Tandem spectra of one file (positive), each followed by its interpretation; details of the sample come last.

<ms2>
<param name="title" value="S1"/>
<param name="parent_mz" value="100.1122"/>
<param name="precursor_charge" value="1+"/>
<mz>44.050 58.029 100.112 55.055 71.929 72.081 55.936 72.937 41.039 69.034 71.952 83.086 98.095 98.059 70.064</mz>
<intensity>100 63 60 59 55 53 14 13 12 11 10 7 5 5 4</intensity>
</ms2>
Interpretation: Likely formula C6H13N ([M+H]+, ion C6H14N+).
Candidates for C6H13N [M+H]+, with the chance of each: CC1CCCCN1 (0.13); Cyclohexylamine, NC1CCCCC1 (0.06); 2,5-dimethylpyrrolidine, CC1CCC(C)N1 (0.03); none of these (0.78)
Fragment ions: 41.039 C3H5+ (loss of C3H9N); 44.050 C2H6N+ (loss of C4H8); 55.055 C4H7+ (loss of C2H7N); 70.064 C4H8N+ (loss of C2H6); 72.081 C4H10N+ (loss of C2H4); 83.086 C6H11+ (loss of NH3); 100.112 C6H14N+ (precursor)

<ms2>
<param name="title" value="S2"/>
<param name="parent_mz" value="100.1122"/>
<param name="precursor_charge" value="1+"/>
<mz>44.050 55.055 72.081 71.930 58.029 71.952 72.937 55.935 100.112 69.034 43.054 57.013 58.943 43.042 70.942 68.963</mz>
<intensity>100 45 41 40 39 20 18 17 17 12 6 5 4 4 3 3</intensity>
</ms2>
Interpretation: Likely formula C6H13N ([M+H]+, ion C6H14N+).
Candidates for C6H13N [M+H]+, with the chance of each: CC1CCCCN1 (0.23); 4-Methylpiperidine, CC1CCNCC1 (0.06); Hexamethyleneimine, C1CCCNCC1 (0.05); Cyclohexylamine, NC1CCCCC1 (0.05); none of these (0.61)
Fragment ions: 43.054 C3H7+ (loss of C3H7N); 44.050 C2H6N+ (loss of C4H8); 55.055 C4H7+ (loss of C2H7N); 72.081 C4H10N+ (loss of C2H4); 100.112 C6H14N+ (precursor)

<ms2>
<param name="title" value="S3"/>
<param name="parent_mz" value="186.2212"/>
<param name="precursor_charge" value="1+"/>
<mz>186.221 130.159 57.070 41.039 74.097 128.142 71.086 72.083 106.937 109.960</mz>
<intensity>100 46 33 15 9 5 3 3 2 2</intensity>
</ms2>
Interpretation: Composition C12H28N+; not identified further. Class: Organonitrogen compounds.
Fragment ions: 41.039 C3H5+ (loss of C9H23N); 57.070 C4H9+ (loss of C8H19N); 71.086 C5H11+ (loss of C7H17N); 74.097 C4H12N+ (loss of C8H16); 130.159 C8H20N+ (loss of C4H8); 186.221 C12H28N+ (precursor)

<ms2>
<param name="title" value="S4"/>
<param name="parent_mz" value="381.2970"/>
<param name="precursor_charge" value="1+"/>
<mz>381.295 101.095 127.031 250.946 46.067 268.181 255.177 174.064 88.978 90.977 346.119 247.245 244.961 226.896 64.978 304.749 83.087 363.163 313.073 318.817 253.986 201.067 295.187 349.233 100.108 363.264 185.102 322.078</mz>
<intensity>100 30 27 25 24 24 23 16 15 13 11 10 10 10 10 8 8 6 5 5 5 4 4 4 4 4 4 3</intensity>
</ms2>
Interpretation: Unknown.

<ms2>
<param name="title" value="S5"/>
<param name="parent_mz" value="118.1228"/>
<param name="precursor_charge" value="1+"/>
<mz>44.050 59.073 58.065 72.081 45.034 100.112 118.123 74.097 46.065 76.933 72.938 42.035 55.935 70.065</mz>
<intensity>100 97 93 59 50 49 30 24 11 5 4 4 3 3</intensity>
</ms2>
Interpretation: Tentative: N,N-Diethylethanolamine (C6H15NO, [M+H]+), CCN(CC)CCO, or a close isomer. (Organonitrogen compounds). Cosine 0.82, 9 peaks.
Fragment ions: 44.050 C2H6N+ (loss of C4H10O); 45.034 C2H5O+ (loss of C4H11N); 46.065 C2H8N+ (loss of C4H8O); 58.065 C3H8N+ (loss of C3H8O); 70.065 C4H8N+ (loss of C2H8O); 72.081 C4H10N+ (loss of C2H6O); 74.097 C4H12N+ (loss of C2H4O); 100.112 C6H14N+ (loss of H2O); 118.123 C6H16NO+ (precursor)

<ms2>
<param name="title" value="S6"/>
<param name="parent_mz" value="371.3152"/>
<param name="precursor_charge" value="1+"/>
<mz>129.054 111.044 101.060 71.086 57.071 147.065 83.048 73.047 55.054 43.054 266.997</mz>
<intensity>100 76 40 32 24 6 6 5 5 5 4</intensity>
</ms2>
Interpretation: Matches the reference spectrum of Di(2-ethylhexyl) adipate. Formula C22H42O4, ion [M+H]+, structure CCCCC(CC)COC(=O)CCCCC(=O)OCC(CC)CCCC. Class: Lipids and lipid-like molecules / Fatty Acyls. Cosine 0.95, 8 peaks.
Fragment ions: 55.054 C4H7+; 57.071 C4H9+ from *CCCC; 71.086 C5H11+; 83.048 C5H7O+; 101.060 C5H9O2+; 111.044 C6H7O2+; 129.054 C6H9O3+; 147.065 C6H11O4+

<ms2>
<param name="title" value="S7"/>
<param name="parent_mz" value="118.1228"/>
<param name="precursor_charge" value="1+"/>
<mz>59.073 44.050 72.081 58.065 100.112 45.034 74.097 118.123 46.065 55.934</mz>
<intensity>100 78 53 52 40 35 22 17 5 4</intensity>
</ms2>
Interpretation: Composition C6H16NO+; not identified further. Class: Organonitrogen compounds.
Fragment ions: 44.050 C2H6N+ (loss of C4H10O); 45.034 C2H5O+ (loss of C4H11N); 46.065 C2H8N+ (loss of C4H8O); 58.065 C3H8N+ (loss of C3H8O); 72.081 C4H10N+ (loss of C2H6O); 74.097 C4H12N+ (loss of C2H4O); 100.112 C6H14N+ (loss of H2O); 118.123 C6H16NO+ (precursor)

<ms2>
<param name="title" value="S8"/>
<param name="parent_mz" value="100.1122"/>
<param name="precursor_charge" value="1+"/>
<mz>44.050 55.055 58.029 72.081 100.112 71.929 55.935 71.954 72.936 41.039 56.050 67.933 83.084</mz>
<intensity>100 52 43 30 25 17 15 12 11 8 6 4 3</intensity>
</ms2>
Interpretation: Likely formula C6H13N ([M+H]+, ion C6H14N+).
Candidates for C6H13N [M+H]+, with the chance of each: CC1CCCCN1 (0.13); Cyclohexylamine, NC1CCCCC1 (0.06); 2,5-dimethylpyrrolidine, CC1CCC(C)N1 (0.03); none of these (0.78)
Fragment ions: 41.039 C3H5+ (loss of C3H9N); 44.050 C2H6N+ (loss of C4H8); 55.055 C4H7+ (loss of C2H7N); 72.081 C4H10N+ (loss of C2H4); 100.112 C6H14N+ (precursor)

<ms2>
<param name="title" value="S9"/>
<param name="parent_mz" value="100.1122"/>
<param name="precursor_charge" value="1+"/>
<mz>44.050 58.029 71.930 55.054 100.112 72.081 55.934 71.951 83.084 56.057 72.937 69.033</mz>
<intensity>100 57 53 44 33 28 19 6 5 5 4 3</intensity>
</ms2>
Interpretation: Likely formula C6H13N ([M+H]+, ion C6H14N+).
Candidates for C6H13N [M+H]+, with the chance of each: CC1CCCCN1 (0.13); Cyclohexylamine, NC1CCCCC1 (0.06); 2,5-dimethylpyrrolidine, CC1CCC(C)N1 (0.03); none of these (0.78)
Fragment ions: 44.050 C2H6N+ (loss of C4H8); 55.054 C4H7+ (loss of C2H7N); 72.081 C4H10N+ (loss of C2H4); 100.112 C6H14N+ (precursor)

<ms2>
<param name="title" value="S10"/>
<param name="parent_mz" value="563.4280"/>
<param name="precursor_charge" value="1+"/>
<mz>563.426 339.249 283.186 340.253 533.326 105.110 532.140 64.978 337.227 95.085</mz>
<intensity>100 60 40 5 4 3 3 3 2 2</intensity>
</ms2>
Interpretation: Unassigned.

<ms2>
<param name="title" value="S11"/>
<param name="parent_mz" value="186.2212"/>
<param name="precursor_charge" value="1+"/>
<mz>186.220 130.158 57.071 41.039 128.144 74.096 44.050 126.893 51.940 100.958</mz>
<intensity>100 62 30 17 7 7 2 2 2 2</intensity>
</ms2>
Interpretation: Composition C12H28N+; not identified further.
Fragment ions: 41.039 C3H5+ (loss of C9H23N); 74.096 C4H12N+ (loss of C8H16); 128.144 C8H18N+ (loss of C4H10); 130.158 C8H20N+ (loss of C4H8); 186.220 C12H28N+ (precursor)

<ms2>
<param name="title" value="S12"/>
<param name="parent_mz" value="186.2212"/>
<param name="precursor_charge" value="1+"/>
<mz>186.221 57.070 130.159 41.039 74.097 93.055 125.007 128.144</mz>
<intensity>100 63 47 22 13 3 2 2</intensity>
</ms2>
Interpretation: Composition C12H28N+; not identified further. Class: Organonitrogen compounds.
Fragment ions: 41.039 C3H5+ (loss of C9H23N); 57.070 C4H9+ (loss of C8H19N); 74.097 C4H12N+ (loss of C8H16); 130.159 C8H20N+ (loss of C4H8); 186.221 C12H28N+ (precursor)

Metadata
Source: Homo sapiens
Instrument: 6545 Q-TOF LC/MS
Study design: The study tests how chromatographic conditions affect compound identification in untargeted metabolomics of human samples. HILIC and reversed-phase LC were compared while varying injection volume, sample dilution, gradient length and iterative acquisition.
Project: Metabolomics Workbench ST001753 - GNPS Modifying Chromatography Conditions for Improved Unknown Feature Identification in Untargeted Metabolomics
Tags: GNPS
Accession: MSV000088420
